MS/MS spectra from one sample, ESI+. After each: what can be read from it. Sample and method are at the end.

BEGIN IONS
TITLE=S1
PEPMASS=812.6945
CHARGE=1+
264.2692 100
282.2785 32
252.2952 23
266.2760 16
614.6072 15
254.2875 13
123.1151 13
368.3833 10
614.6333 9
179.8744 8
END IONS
Fragments are those of a hexosylceramide. Mass fits HexCer 18:1;O2/24:0, C48H93NO8, as [M+H]+. RT = 23.9 min.
Assigned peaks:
123.1151: C9H15+
264.2692: C18H34N+
282.2785: C18H36NO+
614.6072: C38H80NO4+

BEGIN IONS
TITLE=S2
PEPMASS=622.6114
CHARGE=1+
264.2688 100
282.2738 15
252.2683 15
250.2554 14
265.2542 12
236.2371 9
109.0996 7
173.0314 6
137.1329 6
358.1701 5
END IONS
Likely formula C40H79NO3 ([M+H]+, ion C40H80NO3+). Class: Sphingolipids. Confidence 0.94. RT = 21.8 min.
Assigned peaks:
109.0996: C8H13+
137.1329: C10H17+
236.2371: C16H30N+
252.2683: C17H34N+
264.2688: C18H34N+

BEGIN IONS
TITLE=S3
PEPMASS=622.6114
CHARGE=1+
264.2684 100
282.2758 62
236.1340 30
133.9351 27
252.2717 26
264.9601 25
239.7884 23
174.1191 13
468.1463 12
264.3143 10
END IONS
Fragments are those of a ceramide. Mass fits Cer 18:1;O2/22:0, C40H79NO3, as [M+H]+. Double-bond positions are not determined. RT = 24.0 min.
Assigned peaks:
264.2684: C18H34N+
282.2758: C18H36NO+

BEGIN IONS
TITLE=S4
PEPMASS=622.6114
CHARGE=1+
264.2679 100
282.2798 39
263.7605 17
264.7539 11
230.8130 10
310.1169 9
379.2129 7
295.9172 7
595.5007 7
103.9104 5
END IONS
ceramide; Cer 18:1;O2/22:0; C40H79NO3; [M+H]+. RT = 24.4 min.
Assigned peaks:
264.2679: C18H34N+
282.2798: C18H36NO+

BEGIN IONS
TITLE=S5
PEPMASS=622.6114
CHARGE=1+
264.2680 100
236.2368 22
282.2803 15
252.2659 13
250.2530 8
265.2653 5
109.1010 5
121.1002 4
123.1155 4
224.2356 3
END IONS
Cer 18:1;O2/22:0, C40H79NO3, [M+H]+; ceramide by its class-specific fragments. RT = 21.0 min.
Assigned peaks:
109.1010: C8H13+
121.1002: C9H13+
236.2368: C16H30N+
250.2530: C17H32N+
252.2659: C17H34N+
264.2680: C18H34N+
282.2803: C18H36NO+

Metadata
Source given for the study: Environmental
Instrument: Agilent 6545 LC/Q-TOF
Treatment: Rifabutin
Medium: GAM medium
Data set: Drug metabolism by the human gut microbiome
Tags: Human microbiome, drug metabolism
